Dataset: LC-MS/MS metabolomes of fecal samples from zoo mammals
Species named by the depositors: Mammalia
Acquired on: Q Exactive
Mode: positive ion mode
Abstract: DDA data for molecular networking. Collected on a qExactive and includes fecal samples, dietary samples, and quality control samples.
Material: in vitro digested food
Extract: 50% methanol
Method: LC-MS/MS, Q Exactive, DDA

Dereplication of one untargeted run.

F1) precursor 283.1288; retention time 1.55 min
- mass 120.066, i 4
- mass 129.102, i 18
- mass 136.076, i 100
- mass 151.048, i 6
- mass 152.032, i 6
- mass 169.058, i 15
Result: Likely formula C13H18N2O5 ([M+H]+, ion C13H19N2O5+). Likely class: Carboxylic acids and derivatives. Estimated probability 0.94.
Peak formulas, by exact mass: 136.076 C8H10NO+ (C5H9NO4 lost); 129.102 C6H13N2O+ (C7H6O4 lost); 120.066 C4H10NO3+ (C9H9NO2 lost)
Ranked candidates for C13H18N2O5 [M+H]+: tyrosylthreonine, CC(O)C(NC(=O)C(N)Cc1ccc(O)cc1)C(=O)O: 0.48; something else: 0.52

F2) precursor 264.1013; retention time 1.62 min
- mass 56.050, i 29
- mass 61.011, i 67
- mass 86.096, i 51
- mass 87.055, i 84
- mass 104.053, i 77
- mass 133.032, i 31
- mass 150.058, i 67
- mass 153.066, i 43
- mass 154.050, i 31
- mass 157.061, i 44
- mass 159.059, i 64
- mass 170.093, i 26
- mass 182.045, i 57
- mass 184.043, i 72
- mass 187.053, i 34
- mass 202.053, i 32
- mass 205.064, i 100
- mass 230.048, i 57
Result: Likely formula C9H17N3O4S ([M+H]+, ion C9H18N3O4S+). Likely class: Carboxylic acids and derivatives. Estimated probability 1.00.
Peak formulas, by exact mass: 205.064 C7H13N2O3S+ (C2H5NO lost); 202.053 C8H12NO3S+ (CH6N2O lost); 187.053 C7H11N2O2S+ (C2H7NO2 lost); 184.043 C8H10NO2S+ (CH8N2O2 lost); 170.093 C7H12N3O2+ (C2H6O2S lost); 159.059 C6H11N2OS+ (C3H7NO3 lost); 157.061 C6H9N2O3+ (C3H9NOS lost); 154.050 C7H8NO3+ (C2H10N2OS lost); 153.066 C7H9N2O2+ (C2H9NO2S lost); 150.058 C5H12NO2S+ (C4H6N2O2 lost); 133.032 C5H9O2S+ (C4H9N3O2 lost); 104.053 C4H10NS+ (C5H8N2O4 lost); 87.055 C3H7N2O+ (C6H11NO3S lost); 86.096 C5H12N+ (C4H6N2O4S lost); 61.011 C2H5S+; 56.050 C3H6N+
Ranked candidates for C9H17N3O4S [M+H]+: Asn-Met, CSCCC(NC(=O)C(N)CC(N)=O)C(=O)O: 0.47; something else: 0.53

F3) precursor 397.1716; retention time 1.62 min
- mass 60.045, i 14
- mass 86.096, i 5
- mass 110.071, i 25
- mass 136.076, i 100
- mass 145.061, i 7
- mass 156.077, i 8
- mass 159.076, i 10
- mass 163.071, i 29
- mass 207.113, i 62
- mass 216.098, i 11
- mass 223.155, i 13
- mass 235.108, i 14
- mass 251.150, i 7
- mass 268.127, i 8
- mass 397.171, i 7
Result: Likely formula C17H24N4O7 ([M+H]+, ion C17H25N4O7+). Likely class: Polypeptides. Estimated probability 1.00.
Peak formulas, by exact mass: 397.171 C17H25N4O7+ precursor; 235.108 C12H15N2O3+ (C5H10N2O4 lost); 223.155 C11H19N4O+ (C6H6O6 lost); 216.098 C8H14N3O4+ (C9H11NO3 lost); 207.113 C11H15N2O2+ (C6H10N2O5 lost); 163.071 C5H11N2O4+; 159.076 C6H11N2O3+; 156.077 C6H10N3O2+; 145.061 C5H9N2O3+; 136.076 C8H10NO+; 110.071 C5H8N3+; 86.096 C5H12N+; 60.045 C2H6NO+
Ranked candidates for C17H24N4O7 [M+H]+: CC(NC(=O)C(N)Cc1ccc(O)cc1)C(=O)NC(CO)C(=O)NCC(=O)O (in silico): 0.16; something else: 0.84

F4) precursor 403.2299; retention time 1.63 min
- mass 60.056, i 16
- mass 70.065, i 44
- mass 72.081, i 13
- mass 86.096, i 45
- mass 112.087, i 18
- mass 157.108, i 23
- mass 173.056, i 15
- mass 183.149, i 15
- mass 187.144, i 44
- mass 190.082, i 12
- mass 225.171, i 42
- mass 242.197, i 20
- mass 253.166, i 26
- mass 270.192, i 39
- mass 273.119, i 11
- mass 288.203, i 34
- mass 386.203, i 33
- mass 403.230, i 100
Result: Likely formula C16H30N6O6 ([M+H]+, ion C16H31N6O6+). Likely class: Polypeptides. Estimated probability 1.00.
Peak formulas, by exact mass: 403.230 C16H31N6O6+ precursor; 386.203 C16H28N5O6+ (NH3 lost); 288.203 C12H26N5O3+ (C4H5NO3 lost); 273.119 C10H17N4O5+ (C6H14N2O lost); 270.192 C12H24N5O2+ (C4H7NO4 lost); 253.166 C12H21N4O2+ (C4H10N2O4 lost); 242.197 C11H24N5O+ (C5H7NO5 lost); 225.171 C11H21N4O+ (C5H10N2O5 lost); 190.082 C6H12N3O4+; 187.144 C9H19N2O2+; 183.149 C10H19N2O+; 173.056 C6H9N2O4+; 157.108 C6H13N4O+; 112.087 C5H10N3+; 86.096 C5H12N+; 72.081 C4H10N+; 70.065 C4H8N+
Ranked candidates for C16H30N6O6 [M+H]+: Arg-Ile-Asp, CCC(C)C(NC(=O)C(N)CCCN=C(N)N)C(=O)NC(CC(=O)O)C(=O)O: 0.10; Arg-Leu-Asp, CC(C)CC(NC(=O)C(N)CCCN=C(N)N)C(=O)NC(CC(=O)O)C(=O)O: 0.03; something else: 0.87

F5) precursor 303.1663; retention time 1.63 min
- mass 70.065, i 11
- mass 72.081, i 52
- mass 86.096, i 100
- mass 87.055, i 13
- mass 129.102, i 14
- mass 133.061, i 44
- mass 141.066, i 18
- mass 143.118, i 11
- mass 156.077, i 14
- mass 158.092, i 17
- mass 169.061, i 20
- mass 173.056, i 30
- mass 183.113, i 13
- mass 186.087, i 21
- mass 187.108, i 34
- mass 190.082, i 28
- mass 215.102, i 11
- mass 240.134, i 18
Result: Likely formula C12H22N4O5 ([M+H]+, ion C12H23N4O5+). Estimated probability 0.95.
Peak formulas, by exact mass: 240.134 C11H18N3O3+ (CH5NO2 lost); 215.102 C9H15N2O4+ (C3H8N2O lost); 190.082 C6H12N3O4+ (C6H11NO lost); 187.108 C8H15N2O3+ (C4H8N2O2 lost); 186.087 C7H12N3O3+ (C5H11NO2 lost); 183.113 C9H15N2O2+ (C3H8N2O3 lost); 173.056 C6H9N2O4+ (C6H14N2O lost); 169.061 C7H9N2O3+ (C5H14N2O2 lost); 158.092 C6H12N3O2+ (C6H11NO3 lost); 156.077 C6H10N3O2+ (C6H13NO3 lost); 143.118 C7H15N2O+ (C5H8N2O4 lost); 141.066 C6H9N2O2+ (C6H14N2O3 lost); 133.061 C4H9N2O3+ (C8H14N2O2 lost); 129.102 C6H13N2O+ (C6H10N2O4 lost); 87.055 C3H7N2O+; 86.096 C5H12N+; 72.081 C4H10N+; 70.065 C4H8N+

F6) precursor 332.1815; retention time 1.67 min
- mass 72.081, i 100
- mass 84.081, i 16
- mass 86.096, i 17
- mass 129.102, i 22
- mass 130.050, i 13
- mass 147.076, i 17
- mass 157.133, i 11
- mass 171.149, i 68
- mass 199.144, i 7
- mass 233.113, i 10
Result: Likely formula C14H25N3O6 ([M+H]+, ion C14H26N3O6+). Estimated probability 0.97.
Peak formulas, by exact mass: 233.113 C9H17N2O5+ (C5H9NO lost); 199.144 C10H19N2O2+ (C4H7NO4 lost); 171.149 C9H19N2O+ (C5H7NO5 lost); 157.133 C8H17N2O+ (C6H9NO5 lost); 147.076 C5H11N2O3+ (C9H15NO3 lost); 130.050 C5H8NO3+; 129.102 C6H13N2O+; 86.096 C5H12N+; 84.081 C5H10N+; 72.081 C4H10N+
Ranked candidates for C14H25N3O6 [M+H]+: Val-Val-Asp, CC(C)C(N)C(=O)NC(C(=O)NC(CC(=O)O)C(=O)O)C(C)C: 0.16; something else: 0.84

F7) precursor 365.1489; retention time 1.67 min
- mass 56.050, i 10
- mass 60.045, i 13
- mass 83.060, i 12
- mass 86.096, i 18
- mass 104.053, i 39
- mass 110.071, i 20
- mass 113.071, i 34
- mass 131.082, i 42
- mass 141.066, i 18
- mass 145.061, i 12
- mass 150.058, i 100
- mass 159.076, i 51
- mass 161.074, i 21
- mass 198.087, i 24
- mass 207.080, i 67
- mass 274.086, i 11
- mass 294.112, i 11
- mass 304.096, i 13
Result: Likely formula C13H24N4O6S ([M+H]+, ion C13H25N4O6S+). Likely class: Polypeptides. Estimated probability 0.99.
Peak formulas, by exact mass: 304.096 C11H18N3O5S+ (C2H7NO lost); 294.112 C10H20N3O5S+ (C3H5NO lost); 274.086 C10H16N3O4S+ (C3H9NO2 lost); 207.080 C7H15N2O3S+ (C6H10N2O3 lost); 198.087 C8H12N3O3+ (C5H13NO3S lost); 161.074 C6H13N2OS+; 159.076 C6H11N2O3+; 150.058 C5H12NO2S+; 145.061 C5H9N2O3+; 141.066 C6H9N2O2+; 131.082 C5H11N2O2+; 113.071 C5H9N2O+; 110.071 C5H8N3+; 104.053 C4H10NS+; 86.096 C5H12N+; 83.060 C4H7N2+; 60.045 C2H6NO+; 56.050 C3H6N+
Ranked candidates for C13H24N4O6S [M+H]+: CSCCC(NC(=O)CNC(=O)C(CO)NC(=O)C(C)N)C(=O)O (in silico): 0.22; something else: 0.78

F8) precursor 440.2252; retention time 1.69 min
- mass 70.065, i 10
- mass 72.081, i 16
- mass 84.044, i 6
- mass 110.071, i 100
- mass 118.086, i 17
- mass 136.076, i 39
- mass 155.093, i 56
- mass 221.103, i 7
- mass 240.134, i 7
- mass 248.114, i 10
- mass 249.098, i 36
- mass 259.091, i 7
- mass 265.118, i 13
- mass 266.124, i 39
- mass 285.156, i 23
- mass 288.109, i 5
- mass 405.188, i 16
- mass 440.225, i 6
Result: Likely formula C18H29N7O6 ([M+H]+, ion C18H30N7O6+). Likely class: Polypeptides. Estimated probability 0.97.
Peak formulas, by exact mass: 440.225 C18H30N7O6+ precursor; 405.188 C18H25N6O5+ (H2O + NH3 lost); 285.156 C12H21N4O4+ (C6H9N3O2 lost); 266.124 C11H16N5O3+ (C7H14N2O3 lost); 265.118 C13H17N2O4+ (C5H13N5O2 lost); 249.098 C11H13N4O3+ (C7H17N3O3 lost); 248.114 C11H14N5O2+ (C7H16N2O4 lost); 240.134 C11H18N3O3+; 221.103 C10H13N4O2+; 155.093 C6H11N4O+; 136.076 C8H10NO+; 118.086 C5H12NO2+; 110.071 C5H8N3+; 84.044 C4H6NO+; 72.081 C4H10N+; 70.065 C4H8N+
Ranked candidates for C18H29N7O6 [M+H]+: CC(C)C(NC(=O)CNC(=O)C(CCC(N)=O)NC(=O)C(N)Cc1cnc[nH]1)C(=O)O (in silico): 0.22; something else: 0.78

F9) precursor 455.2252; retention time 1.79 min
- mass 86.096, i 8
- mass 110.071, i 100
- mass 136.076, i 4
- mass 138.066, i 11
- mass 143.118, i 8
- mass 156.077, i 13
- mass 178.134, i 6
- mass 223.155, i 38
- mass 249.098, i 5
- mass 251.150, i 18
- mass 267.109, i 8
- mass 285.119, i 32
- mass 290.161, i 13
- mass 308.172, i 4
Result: Likely formula C19H30N6O7 ([M+H]+, ion C19H31N6O7+). Likely class: Polypeptides. Estimated probability 0.98.
Peak formulas, by exact mass: 308.172 C14H22N5O3+ (C5H9NO4 lost); 290.161 C14H20N5O2+ (C5H11NO5 lost); 285.119 C11H17N4O5+ (C8H14N2O2 lost); 267.109 C11H15N4O4+ (C8H16N2O3 lost); 251.150 C12H19N4O2+; 249.098 C11H13N4O3+; 223.155 C11H19N4O+; 178.134 C10H16N3+; 156.077 C6H10N3O2+; 143.118 C7H15N2O+; 138.066 C6H8N3O+; 136.076 C8H10NO+; 110.071 C5H8N3+; 86.096 C5H12N+

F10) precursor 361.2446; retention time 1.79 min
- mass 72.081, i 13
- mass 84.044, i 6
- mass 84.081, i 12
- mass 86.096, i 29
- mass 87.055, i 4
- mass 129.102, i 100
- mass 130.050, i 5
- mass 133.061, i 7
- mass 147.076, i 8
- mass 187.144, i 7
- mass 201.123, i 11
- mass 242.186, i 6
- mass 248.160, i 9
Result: Likely formula C16H32N4O5 ([M+H]+, ion C16H33N4O5+). Estimated probability 0.92.
Peak formulas, by exact mass: 248.160 C10H22N3O4+ (C6H11NO lost); 242.186 C12H24N3O2+ (C4H9NO3 lost); 201.123 C9H17N2O3+ (C7H16N2O2 lost); 187.144 C9H19N2O2+ (C7H14N2O3 lost); 147.076 C5H11N2O3+; 133.061 C4H9N2O3+; 130.050 C5H8NO3+; 129.102 C6H13N2O+; 87.055 C3H7N2O+; 86.096 C5H12N+; 84.081 C5H10N+; 84.044 C4H6NO+; 72.081 C4H10N+

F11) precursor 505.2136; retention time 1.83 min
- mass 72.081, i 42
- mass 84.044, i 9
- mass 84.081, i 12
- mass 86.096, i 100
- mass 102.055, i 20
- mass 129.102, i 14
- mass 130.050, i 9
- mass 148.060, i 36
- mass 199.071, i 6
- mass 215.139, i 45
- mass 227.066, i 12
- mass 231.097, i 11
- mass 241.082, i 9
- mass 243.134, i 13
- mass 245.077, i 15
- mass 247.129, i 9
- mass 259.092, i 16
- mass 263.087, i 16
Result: Likely formula C20H32N4O11 ([M+H]+, ion C20H33N4O11+). Likely class: Polypeptides. Estimated probability 1.00.
Peak formulas, by exact mass: 263.087 C9H15N2O7+; 259.092 C10H15N2O6+; 247.129 C10H19N2O5+; 245.077 C9H13N2O6+; 243.134 C11H19N2O4+; 241.082 C10H13N2O5+; 231.097 C9H15N2O5+; 227.066 C9H11N2O5+; 215.139 C10H19N2O3+; 199.071 C8H11N2O4+; 148.060 C5H10NO4+; 130.050 C5H8NO3+; 129.102 C6H13N2O+; 102.055 C4H8NO2+; 86.096 C5H12N+; 84.081 C5H10N+; 84.044 C4H6NO+; 72.081 C4H10N+

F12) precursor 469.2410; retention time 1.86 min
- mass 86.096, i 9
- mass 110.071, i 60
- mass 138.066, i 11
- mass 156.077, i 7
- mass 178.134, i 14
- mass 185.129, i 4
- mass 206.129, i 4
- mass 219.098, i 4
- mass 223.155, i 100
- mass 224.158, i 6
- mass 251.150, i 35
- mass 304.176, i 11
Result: Likely formula C20H32N6O7 ([M+H]+, ion C20H33N6O7+). Likely class: Polypeptides. Estimated probability 0.97.
Peak formulas, by exact mass: 251.150 C12H19N4O2+; 223.155 C11H19N4O+; 219.098 C8H15N2O5+; 206.129 C11H16N3O+; 185.129 C9H17N2O2+; 178.134 C10H16N3+; 156.077 C6H10N3O2+; 138.066 C6H8N3O+; 110.071 C5H8N3+; 86.096 C5H12N+
Ranked candidates for C20H32N6O7 [M+H]+: CC(C)CC(N)C(=O)NC(Cc1cnc[nH]1)C(=O)NC(C)C(=O)NC(CCC(=O)O)C(=O)O (in silico): 0.08; CCC(C)C(N)C(=O)NC(Cc1cnc[nH]1)C(=O)NC(C)C(=O)NC(CCC(=O)O)C(=O)O (in silico): 0.04; CCC(C)C(NC(=O)C(N)Cc1cnc[nH]1)C(=O)NC(C)C(=O)NC(CCC(=O)O)C(=O)O (in silico): 0.03; something else: 0.85

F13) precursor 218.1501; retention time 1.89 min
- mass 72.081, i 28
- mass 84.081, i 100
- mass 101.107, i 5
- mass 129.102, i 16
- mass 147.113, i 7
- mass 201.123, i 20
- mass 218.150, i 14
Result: The ion is C9H20N3O3+. Likely class: Carboxylic acids and derivatives. Estimated probability 1.00.
Peak formulas, by exact mass: 218.150 C9H20N3O3+ precursor; 201.123 C9H17N2O3+ (NH3 lost); 147.113 C6H15N2O2+ (C3H5NO lost); 129.102 C6H13N2O+ (C3H7NO2 lost); 101.107 C5H13N2+ (C4H7NO3 lost); 84.081 C5H10N+ (C4H10N2O3 lost); 72.081 C4H10N+ (C5H10N2O3 lost)

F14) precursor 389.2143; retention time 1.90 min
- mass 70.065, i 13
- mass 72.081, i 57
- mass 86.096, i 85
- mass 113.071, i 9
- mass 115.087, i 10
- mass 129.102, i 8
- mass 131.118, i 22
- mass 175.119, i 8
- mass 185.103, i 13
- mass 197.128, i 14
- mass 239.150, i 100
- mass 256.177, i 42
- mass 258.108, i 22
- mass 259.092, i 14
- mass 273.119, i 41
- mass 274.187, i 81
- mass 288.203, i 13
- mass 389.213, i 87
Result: Likely formula C15H28N6O6 ([M+H]+, ion C15H29N6O6+). Likely class: Polypeptides. Estimated probability 1.00.
Peak formulas, by exact mass: 389.213 C15H29N6O6+ precursor; 288.203 C12H26N5O3+ (C3H3NO3 lost); 274.187 C11H24N5O3+ (C4H5NO3 lost); 273.119 C10H17N4O5+ (C5H12N2O lost); 259.092 C10H15N2O6+ (C5H14N4 lost); 258.108 C10H16N3O5+ (C5H13N3O lost); 256.177 C11H22N5O2+ (C4H7NO4 lost); 239.150 C11H19N4O2+ (C4H10N2O4 lost); 197.128 C10H17N2O2+ (C5H12N4O4 lost); 185.103 C7H13N4O2+; 175.119 C6H15N4O2+; 131.118 C6H15N2O+; 129.102 C6H13N2O+; 115.087 C5H11N2O+; 113.071 C5H9N2O+; 86.096 C5H12N+; 72.081 C4H10N+; 70.065 C4H8N+
Ranked candidates for C15H28N6O6 [M+H]+: Val-Arg-Asp, CC(C)C(N)C(=O)NC(CCCN=C(N)N)C(=O)NC(CC(=O)O)C(=O)O: 0.48; something else: 0.52

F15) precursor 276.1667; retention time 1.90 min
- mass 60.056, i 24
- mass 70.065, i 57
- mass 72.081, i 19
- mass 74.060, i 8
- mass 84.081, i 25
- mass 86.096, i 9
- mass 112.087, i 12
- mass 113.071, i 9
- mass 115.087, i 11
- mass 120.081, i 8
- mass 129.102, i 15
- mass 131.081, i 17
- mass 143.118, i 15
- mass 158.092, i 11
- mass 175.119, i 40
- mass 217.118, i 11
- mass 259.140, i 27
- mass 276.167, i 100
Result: Likely formula C10H21N5O4 ([M+H]+, ion C10H22N5O4+). Likely class: Carboxylic acids and derivatives. Estimated probability 0.99.
Peak formulas, by exact mass: 276.167 C10H22N5O4+ precursor; 259.140 C10H19N4O4+ (NH3 lost); 217.118 C9H17N2O4+ (CH5N3 lost); 175.119 C6H15N4O2+ (C4H7NO2 lost); 158.092 C6H12N3O2+ (C4H10N2O2 lost); 143.118 C7H15N2O+ (C3H7N3O3 lost); 131.081 C5H11N2O2+ (C5H11N3O2 lost); 129.102 C6H13N2O+ (C4H9N3O3 lost); 120.081 C8H10N+ (C2H12N4O4 lost); 115.087 C5H11N2O+ (C5H11N3O3 lost); 113.071 C5H9N2O+ (C5H13N3O3 lost); 112.087 C5H10N3+ (C5H12N2O4 lost); 86.096 C5H12N+ (C5H10N4O4 lost); 84.081 C5H10N+ (C5H12N4O4 lost); 74.060 C3H8NO+; 72.081 C4H10N+; 70.065 C4H8N+
Ranked candidates for C10H21N5O4 [M+H]+: Arginylthreonine, CC(O)C(NC(=O)C(N)CCCNC(=N)N)C(=O)O: 0.48; CC(O)C(N)C(=O)NC(CCCN=C(N)N)C(=O)O: 0.07; something else: 0.45

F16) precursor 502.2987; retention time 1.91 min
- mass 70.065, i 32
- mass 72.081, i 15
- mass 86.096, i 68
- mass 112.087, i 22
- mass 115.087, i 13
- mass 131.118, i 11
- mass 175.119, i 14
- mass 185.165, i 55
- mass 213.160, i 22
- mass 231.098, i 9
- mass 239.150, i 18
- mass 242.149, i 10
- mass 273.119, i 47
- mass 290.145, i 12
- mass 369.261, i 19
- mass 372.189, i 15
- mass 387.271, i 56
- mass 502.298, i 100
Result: Likely formula C21H39N7O7 ([M+H]+, ion C21H40N7O7+). Estimated probability 0.98.
Peak formulas, by exact mass: 502.298 C21H40N7O7+ precursor; 387.271 C17H35N6O4+ (C4H5NO3 lost); 372.189 C15H26N5O6+ (C6H14N2O lost); 290.145 C10H20N5O5+; 273.119 C10H17N4O5+; 242.149 C11H20N3O3+; 239.150 C11H19N4O2+; 213.160 C11H21N2O2+; 185.165 C10H21N2O+; 175.119 C6H15N4O2+; 131.118 C6H15N2O+; 115.087 C5H11N2O+; 112.087 C5H10N3+; 86.096 C5H12N+; 72.081 C4H10N+; 70.065 C4H8N+
Ranked candidates for C21H39N7O7 [M+H]+: CCC(C)C(N)C(=O)NC(C(=O)NC(CCCNC(=N)N)C(=O)NC(CC(=O)O)C(=O)O)C(C)C (in silico): 0.15; something else: 0.85

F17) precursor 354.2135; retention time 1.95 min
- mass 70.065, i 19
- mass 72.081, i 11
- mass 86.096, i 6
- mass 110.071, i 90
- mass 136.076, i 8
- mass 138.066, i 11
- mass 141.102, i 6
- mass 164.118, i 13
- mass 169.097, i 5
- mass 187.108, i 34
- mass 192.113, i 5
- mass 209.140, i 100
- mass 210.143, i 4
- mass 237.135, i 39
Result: Likely formula C16H27N5O4 ([M+H]+, ion C16H28N5O4+). Likely class: Polypeptides. Estimated probability 0.99.
Peak formulas, by exact mass: 237.135 C11H17N4O2+ (C5H11NO2 lost); 209.140 C10H17N4O+ (C6H11NO3 lost); 192.113 C10H14N3O+ (C6H14N2O3 lost); 187.108 C8H15N2O3+ (C8H13N3O lost); 169.097 C8H13N2O2+ (C8H15N3O2 lost); 164.118 C9H14N3+ (C7H14N2O4 lost); 141.102 C7H13N2O+; 138.066 C6H8N3O+; 136.076 C8H10NO+; 110.071 C5H8N3+; 86.096 C5H12N+; 72.081 C4H10N+; 70.065 C4H8N+
Ranked candidates for C16H27N5O4 [M+H]+: CC(C)C(NC(=O)C(NC(=O)C(N)Cc1cnc[nH]1)C(C)C)C(=O)O: 0.30; something else: 0.70

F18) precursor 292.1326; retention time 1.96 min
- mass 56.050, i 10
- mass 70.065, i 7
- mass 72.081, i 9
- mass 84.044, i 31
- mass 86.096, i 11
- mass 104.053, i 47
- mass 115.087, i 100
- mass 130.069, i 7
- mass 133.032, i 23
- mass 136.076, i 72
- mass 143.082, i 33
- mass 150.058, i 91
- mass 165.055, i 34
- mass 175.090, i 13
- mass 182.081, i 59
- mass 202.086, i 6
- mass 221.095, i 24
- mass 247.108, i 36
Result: Likely formula C11H21N3O4S ([M+H]+, ion C11H22N3O4S+). Estimated probability 0.96.
Peak formulas, by exact mass: 221.095 C8H17N2O3S+ (C3H5NO lost); 182.081 C9H12NO3+ (C2H10N2OS lost); 175.090 C7H15N2OS+ (C4H7NO3 lost); 165.055 C9H9O3+ (C2H13N3OS lost); 150.058 C5H12NO2S+ (C6H10N2O2 lost); 143.082 C6H11N2O2+ (C5H11NO2S lost); 136.076 C8H10NO+ (C3H12N2O3S lost); 133.032 C5H9O2S+ (C6H13N3O2 lost); 130.069 C6H12NS+ (C5H10N2O4 lost); 115.087 C5H11N2O+ (C6H11NO3S lost); 104.053 C4H10NS+ (C7H12N2O4 lost); 86.096 C5H12N+; 84.044 C4H6NO+; 72.081 C4H10N+; 70.065 C4H8N+; 56.050 C3H6N+
Ranked candidates for C11H21N3O4S [M+H]+: Ala-Ala-Met, CSCCC(NC(=O)C(C)NC(=O)C(C)N)C(=O)O: 0.40; something else: 0.60

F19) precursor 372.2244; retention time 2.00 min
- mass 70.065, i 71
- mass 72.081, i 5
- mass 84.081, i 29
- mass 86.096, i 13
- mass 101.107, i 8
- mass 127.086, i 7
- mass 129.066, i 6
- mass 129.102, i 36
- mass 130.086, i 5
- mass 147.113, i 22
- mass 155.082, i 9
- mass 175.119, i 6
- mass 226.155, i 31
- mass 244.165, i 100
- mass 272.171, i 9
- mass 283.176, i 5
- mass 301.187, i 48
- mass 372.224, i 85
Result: The ion is C16H30N5O5+. Likely class: Polypeptides. Estimated probability 1.00.
Peak formulas, by exact mass: 372.224 C16H30N5O5+ precursor; 301.187 C13H25N4O4+ (C3H5NO lost); 283.176 C13H23N4O3+ (C3H7NO2 lost); 272.171 C11H22N5O3+ (C5H8O2 lost); 244.165 C11H22N3O3+ (C5H8N2O2 lost); 226.155 C11H20N3O2+ (C5H10N2O3 lost); 175.119 C6H15N4O2+ (C10H15NO3 lost); 155.082 C7H11N2O2+; 147.113 C6H15N2O2+; 130.086 C6H12NO2+; 129.102 C6H13N2O+; 129.066 C5H9N2O2+; 127.086 C6H11N2O+; 101.107 C5H13N2+; 86.096 C5H12N+; 84.081 C5H10N+; 72.081 C4H10N+; 70.065 C4H8N+

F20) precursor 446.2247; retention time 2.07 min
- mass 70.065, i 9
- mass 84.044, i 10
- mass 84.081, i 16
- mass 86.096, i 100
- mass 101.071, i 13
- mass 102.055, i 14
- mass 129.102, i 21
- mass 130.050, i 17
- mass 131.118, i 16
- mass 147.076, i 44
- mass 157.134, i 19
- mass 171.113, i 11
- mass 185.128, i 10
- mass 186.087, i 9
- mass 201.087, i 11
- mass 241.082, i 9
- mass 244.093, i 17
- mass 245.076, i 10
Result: Likely formula C18H31N5O8 ([M+H]+, ion C18H32N5O8+). Estimated probability 0.97.
Peak formulas, by exact mass: 245.076 C9H13N2O6+; 244.093 C9H14N3O5+; 241.082 C10H13N2O5+; 201.087 C8H13N2O4+; 186.087 C7H12N3O3+; 185.128 C9H17N2O2+; 171.113 C8H15N2O2+; 157.134 C8H17N2O+; 147.076 C5H11N2O3+; 131.118 C6H15N2O+; 130.050 C5H8NO3+; 129.102 C6H13N2O+; 102.055 C4H8NO2+; 101.071 C4H9N2O+; 86.096 C5H12N+; 84.081 C5H10N+; 84.044 C4H6NO+; 70.065 C4H8N+

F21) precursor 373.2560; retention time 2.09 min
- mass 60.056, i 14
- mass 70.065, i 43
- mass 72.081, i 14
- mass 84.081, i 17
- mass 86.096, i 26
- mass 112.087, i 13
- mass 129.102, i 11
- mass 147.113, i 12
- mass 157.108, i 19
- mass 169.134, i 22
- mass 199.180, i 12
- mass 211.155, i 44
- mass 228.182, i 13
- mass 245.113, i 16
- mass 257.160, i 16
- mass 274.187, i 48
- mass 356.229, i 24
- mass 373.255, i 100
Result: Likely formula C16H32N6O4 ([M+H]+, ion C16H33N6O4+). Estimated probability 0.98.
Peak formulas, by exact mass: 373.255 C16H33N6O4+ precursor; 356.229 C16H30N5O4+ (NH3 lost); 274.187 C11H24N5O3+ (C5H9NO lost); 257.160 C11H21N4O3+ (C5H12N2O lost); 228.182 C10H22N5O+ (C6H11NO3 lost); 211.155 C10H19N4O+ (C6H14N2O3 lost); 199.180 C11H23N2O+ (C5H10N4O3 lost); 169.134 C9H17N2O+; 157.108 C6H13N4O+; 147.113 C6H15N2O2+; 129.102 C6H13N2O+; 112.087 C5H10N3+; 86.096 C5H12N+; 84.081 C5H10N+; 72.081 C4H10N+; 70.065 C4H8N+
Ranked candidates for C16H32N6O4 [M+H]+: Arg-Val-Val, CC(C)C(NC(=O)C(NC(=O)C(N)CCCN=C(N)N)C(C)C)C(=O)O: 0.41; something else: 0.59

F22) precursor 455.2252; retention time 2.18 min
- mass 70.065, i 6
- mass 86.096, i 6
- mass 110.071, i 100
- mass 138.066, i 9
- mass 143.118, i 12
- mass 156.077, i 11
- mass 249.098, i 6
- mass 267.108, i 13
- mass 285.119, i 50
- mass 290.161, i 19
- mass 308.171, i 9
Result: Likely formula C19H30N6O7 ([M+H]+, ion C19H31N6O7+). Likely class: Polypeptides. Estimated probability 0.99.
Peak formulas, by exact mass: 290.161 C14H20N5O2+ (C5H11NO5 lost); 285.119 C11H17N4O5+ (C8H14N2O2 lost); 267.108 C11H15N4O4+ (C8H16N2O3 lost); 249.098 C11H13N4O3+; 156.077 C6H10N3O2+; 143.118 C7H15N2O+; 138.066 C6H8N3O+; 110.071 C5H8N3+; 86.096 C5H12N+; 70.065 C4H8N+

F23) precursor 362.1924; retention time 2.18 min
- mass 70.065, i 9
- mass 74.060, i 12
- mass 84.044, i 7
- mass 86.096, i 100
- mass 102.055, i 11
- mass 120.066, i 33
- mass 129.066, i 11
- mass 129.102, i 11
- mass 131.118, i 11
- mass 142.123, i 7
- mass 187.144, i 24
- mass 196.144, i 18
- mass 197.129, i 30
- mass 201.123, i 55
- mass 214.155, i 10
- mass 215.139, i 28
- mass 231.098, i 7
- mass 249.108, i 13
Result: Likely formula C15H27N3O7 ([M+H]+, ion C15H28N3O7+). Estimated probability 0.97.
Peak formulas, by exact mass: 249.108 C9H17N2O6+ (C6H11NO lost); 231.098 C9H15N2O5+ (C6H13NO2 lost); 215.139 C10H19N2O3+ (C5H9NO4 lost); 214.155 C10H20N3O2+ (C5H8O5 lost); 201.123 C9H17N2O3+ (C6H11NO4 lost); 197.129 C10H17N2O2+ (C5H11NO5 lost); 196.144 C10H18N3O+ (C5H10O6 lost); 187.144 C9H19N2O2+ (C6H9NO5 lost); 142.123 C8H16NO+; 131.118 C6H15N2O+; 129.102 C6H13N2O+; 129.066 C5H9N2O2+; 120.066 C4H10NO3+; 102.055 C4H8NO2+; 86.096 C5H12N+; 84.044 C4H6NO+; 74.060 C3H8NO+; 70.065 C4H8N+

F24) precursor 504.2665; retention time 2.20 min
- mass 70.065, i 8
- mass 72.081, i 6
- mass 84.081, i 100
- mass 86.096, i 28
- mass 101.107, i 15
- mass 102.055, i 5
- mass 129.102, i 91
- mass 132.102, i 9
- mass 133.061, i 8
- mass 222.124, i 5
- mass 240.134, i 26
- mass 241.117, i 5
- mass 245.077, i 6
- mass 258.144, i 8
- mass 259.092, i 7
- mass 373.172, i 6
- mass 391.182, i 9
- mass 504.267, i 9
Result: Likely formula C21H37N5O9 ([M+H]+, ion C21H38N5O9+). Likely class: Polypeptides. Estimated probability 0.92.
Peak formulas, by exact mass: 504.267 C21H38N5O9+ precursor; 391.182 C15H27N4O8+ (C6H11NO lost); 373.172 C15H25N4O7+ (C6H13NO2 lost); 259.092 C10H15N2O6+; 258.144 C11H20N3O4+; 245.077 C9H13N2O6+; 240.134 C11H18N3O3+; 222.124 C11H16N3O2+; 133.061 C4H9N2O3+; 132.102 C6H14NO2+; 129.102 C6H13N2O+; 102.055 C4H8NO2+; 101.107 C5H13N2+; 86.096 C5H12N+; 84.081 C5H10N+; 72.081 C4H10N+; 70.065 C4H8N+
Ranked candidates for C21H37N5O9 [M+H]+: CC(C)CC(NC(=O)C(CCC(=O)O)NC(=O)C(CC(=O)O)NC(=O)C(N)CCCCN)C(=O)O: 0.30; CCC(C)C(NC(=O)C(CCC(=O)O)NC(=O)C(CC(=O)O)NC(=O)C(N)CCCCN)C(=O)O (in silico): 0.05; something else: 0.65

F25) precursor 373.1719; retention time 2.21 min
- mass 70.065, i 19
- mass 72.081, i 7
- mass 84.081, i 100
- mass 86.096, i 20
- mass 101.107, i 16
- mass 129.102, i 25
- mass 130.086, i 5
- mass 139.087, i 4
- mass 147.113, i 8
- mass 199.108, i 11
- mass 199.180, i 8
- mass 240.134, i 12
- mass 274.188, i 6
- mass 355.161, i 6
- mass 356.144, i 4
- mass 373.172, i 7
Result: Ion formula probably C15H25N4O7+. Estimated probability 0.89.
Peak formulas, by exact mass: 373.172 C15H25N4O7+ precursor; 355.161 C15H23N4O6+ (H2O lost); 240.134 C11H18N3O3+ (C4H7NO4 lost); 199.180 C11H23N2O+ (C4H2N2O6 lost); 199.108 C9H15N2O3+ (C6H10N2O4 lost); 147.113 C6H15N2O2+; 139.087 C7H11N2O+; 130.086 C6H12NO2+; 129.102 C6H13N2O+; 101.107 C5H13N2+; 86.096 C5H12N+; 84.081 C5H10N+; 72.081 C4H10N+; 70.065 C4H8N+

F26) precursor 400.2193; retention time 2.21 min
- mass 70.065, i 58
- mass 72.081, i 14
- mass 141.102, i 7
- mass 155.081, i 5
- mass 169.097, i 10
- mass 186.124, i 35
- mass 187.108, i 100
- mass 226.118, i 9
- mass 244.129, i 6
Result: Likely formula C17H29N5O6 ([M+H]+, ion C17H30N5O6+). Estimated probability 0.98.
Peak formulas, by exact mass: 244.129 C10H18N3O4+ (C7H12N2O2 lost); 226.118 C10H16N3O3+ (C7H14N2O3 lost); 187.108 C8H15N2O3+; 186.124 C8H16N3O2+; 169.097 C8H13N2O2+; 155.081 C7H11N2O2+; 141.102 C7H13N2O+; 72.081 C4H10N+; 70.065 C4H8N+
Ranked candidates for C17H29N5O6 [M+H]+: CC(NC(=O)C1CCCN1C(=O)C(NC(=O)C(N)CC(N)=O)C(C)C)C(=O)O (in silico): 0.18; something else: 0.82

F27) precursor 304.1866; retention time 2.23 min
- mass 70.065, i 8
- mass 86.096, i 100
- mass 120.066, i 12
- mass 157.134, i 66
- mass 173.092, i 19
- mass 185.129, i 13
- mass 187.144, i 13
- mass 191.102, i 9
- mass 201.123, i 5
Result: Likely formula C13H25N3O5 ([M+H]+, ion C13H26N3O5+). Likely class: Polypeptides. Estimated probability 0.98.
Peak formulas, by exact mass: 201.123 C9H17N2O3+ (C4H9NO2 lost); 191.102 C7H15N2O4+ (C6H11NO lost); 187.144 C9H19N2O2+ (C4H7NO3 lost); 185.129 C9H17N2O2+ (C4H9NO3 lost); 173.092 C7H13N2O3+ (C6H13NO2 lost); 157.134 C8H17N2O+ (C5H9NO4 lost); 120.066 C4H10NO3+ (C9H16N2O2 lost); 86.096 C5H12N+; 70.065 C4H8N+

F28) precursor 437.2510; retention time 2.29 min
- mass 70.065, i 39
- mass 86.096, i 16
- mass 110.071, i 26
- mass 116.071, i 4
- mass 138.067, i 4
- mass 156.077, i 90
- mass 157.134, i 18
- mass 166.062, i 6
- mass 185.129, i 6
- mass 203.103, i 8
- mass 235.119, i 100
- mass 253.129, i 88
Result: Likely formula C20H32N6O5 ([M+H]+, ion C20H33N6O5+). Likely class: Polypeptides. Estimated probability 0.99.
Peak formulas, by exact mass: 253.129 C11H17N4O3+ (C9H16N2O2 lost); 235.119 C11H15N4O2+; 203.103 C8H15N2O4+; 185.129 C9H17N2O2+; 166.062 C7H8N3O2+; 157.134 C8H17N2O+; 156.077 C6H10N3O2+; 138.067 C6H8N3O+; 116.071 C5H10NO2+; 110.071 C5H8N3+; 86.096 C5H12N+; 70.065 C4H8N+
Ranked candidates for C20H32N6O5 [M+H]+: CCC(C)C(NC(=O)C(C)N)C(=O)N1CCCC1C(=O)NC(Cc1cnc[nH]1)C(=O)O (in silico): 0.08; CC(C)CC(NC(=O)C(C)N)C(=O)N1CCCC1C(=O)NC(Cc1cnc[nH]1)C(=O)O (in silico): 0.07; something else: 0.85

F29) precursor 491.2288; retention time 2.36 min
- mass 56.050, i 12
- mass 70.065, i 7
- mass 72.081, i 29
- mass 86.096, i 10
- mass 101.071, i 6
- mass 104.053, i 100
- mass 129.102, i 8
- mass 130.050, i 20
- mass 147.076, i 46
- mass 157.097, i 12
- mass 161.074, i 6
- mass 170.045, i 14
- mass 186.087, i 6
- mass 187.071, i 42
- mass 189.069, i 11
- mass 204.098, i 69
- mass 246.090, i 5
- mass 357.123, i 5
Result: Likely formula C19H34N6O7S ([M+H]+, ion C19H35N6O7S+). Likely class: Polypeptides. Estimated probability 0.90.
Peak formulas, by exact mass: 357.123 C14H21N4O5S+ (C5H14N2O2 lost); 204.098 C7H14N3O4+; 187.071 C7H11N2O4+; 186.087 C7H12N3O3+; 170.045 C7H8NO4+; 161.074 C6H13N2OS+; 157.097 C7H13N2O2+; 147.076 C5H11N2O3+; 130.050 C5H8NO3+; 129.102 C6H13N2O+; 104.053 C4H10NS+; 101.071 C4H9N2O+; 86.096 C5H12N+; 72.081 C4H10N+; 70.065 C4H8N+; 56.050 C3H6N+
Ranked candidates for C19H34N6O7S [M+H]+: CSCCC(NC(=O)CNC(=O)C(N)C(C)C)C(=O)NCC(=O)NC(CCC(N)=O)C(=O)O: 0.12; CSCCC(NC(=O)C(NC(=O)CN)C(C)C)C(=O)NCC(=O)NC(CCC(N)=O)C(=O)O (in silico): 0.07; something else: 0.81
